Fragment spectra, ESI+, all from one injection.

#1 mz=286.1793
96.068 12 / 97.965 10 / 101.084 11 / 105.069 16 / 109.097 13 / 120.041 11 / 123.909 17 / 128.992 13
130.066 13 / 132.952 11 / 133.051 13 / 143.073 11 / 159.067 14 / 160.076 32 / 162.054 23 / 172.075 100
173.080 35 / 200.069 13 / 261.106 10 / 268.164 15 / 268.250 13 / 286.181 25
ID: Ion C18H24NO2+, likely [M+H]+ of C18H23NO2; structure open. (p = 0.91). Elutes at 5.0 min.
Structure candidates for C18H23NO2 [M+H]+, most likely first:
  CC(=O)CCCCCCCc1cc(=O)c2ccccc2[nH]1, p=8%
  CCCCCCC(=O)CCc1cc(=O)c2ccccc2[nH]1 (in silico), p=5%
  other, p=87%
Peaks:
  105.069: C8H9+
  143.073: C10H9N+•
  159.067: C10H9NO+•
  160.076: C10H10NO+
  162.054: C9H8NO2+
  172.075: C11H10NO+
  286.181: precursor

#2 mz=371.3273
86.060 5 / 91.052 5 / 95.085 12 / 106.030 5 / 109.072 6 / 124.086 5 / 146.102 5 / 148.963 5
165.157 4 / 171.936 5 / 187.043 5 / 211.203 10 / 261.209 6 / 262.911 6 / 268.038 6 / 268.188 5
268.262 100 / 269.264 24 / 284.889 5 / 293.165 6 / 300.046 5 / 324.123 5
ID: The ion is C21H43N2O3+. (p = 0.98). Elutes at 6.1 min.
Peaks:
  86.060: C4H8NO+
  95.085: C7H11+
  106.030: C6H4NO+
  268.262: C17H34NO+

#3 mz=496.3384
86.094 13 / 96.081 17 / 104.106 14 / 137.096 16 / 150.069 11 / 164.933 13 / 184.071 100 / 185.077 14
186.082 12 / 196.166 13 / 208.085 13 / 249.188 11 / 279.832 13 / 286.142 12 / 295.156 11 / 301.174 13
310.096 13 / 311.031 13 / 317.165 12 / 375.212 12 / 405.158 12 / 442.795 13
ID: Lipid: LPC 16:0 (C24H50NO7P, [M+H]+). Elutes at 6.7 min.
Peaks:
  96.081: C6H10N+
  104.106: C5H14NO+
  137.096: C9H13O+
  184.071: C9H12O4+•
  286.142: C10H25NO6P+

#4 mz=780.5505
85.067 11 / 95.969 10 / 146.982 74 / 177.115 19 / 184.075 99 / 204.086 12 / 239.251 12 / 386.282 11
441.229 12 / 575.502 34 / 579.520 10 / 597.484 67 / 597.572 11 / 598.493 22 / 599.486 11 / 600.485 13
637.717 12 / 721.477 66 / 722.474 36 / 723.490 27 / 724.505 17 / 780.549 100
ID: The ion is C42H80NNaO8P+. Class: Glycerophospholipids. (p = 1.00). Elutes at 9.1 min.
Peaks:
  146.982: C2H5NaO4P+
  184.075: C12H10NO+
  204.086: C8H14NO5+
  721.477: C39H71NaO8P+
  722.474: C38H70NNaO8P+
  723.490: C39H73NaO8P+
  780.549: precursor

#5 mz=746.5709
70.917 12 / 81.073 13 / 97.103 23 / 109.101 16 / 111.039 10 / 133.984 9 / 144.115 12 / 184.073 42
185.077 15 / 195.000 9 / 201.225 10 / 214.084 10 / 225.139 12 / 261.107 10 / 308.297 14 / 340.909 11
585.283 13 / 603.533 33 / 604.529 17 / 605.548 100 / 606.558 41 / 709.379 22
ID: The ion is C41H81NO8P+. Class: Glycerophospholipids. (p = 0.98). Elutes at 13.2 min.
Peaks:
  109.101: C8H13+
  184.073: C5H15NO4P+
  214.084: C6H17NO5P+
  308.297: C20H38NO+
  603.533: C39H71O4+
  604.529: C38H70NO4+
  605.548: C39H73O4+
  606.558: C35H77NO4P+

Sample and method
Organism or sample type: Pseudomonas aeruginosa
Instrument: maXis
Treatment: bicarbonate
Strain: PACF09
Data set: Bicarbonate and Pseudomonas 3D
MassIVE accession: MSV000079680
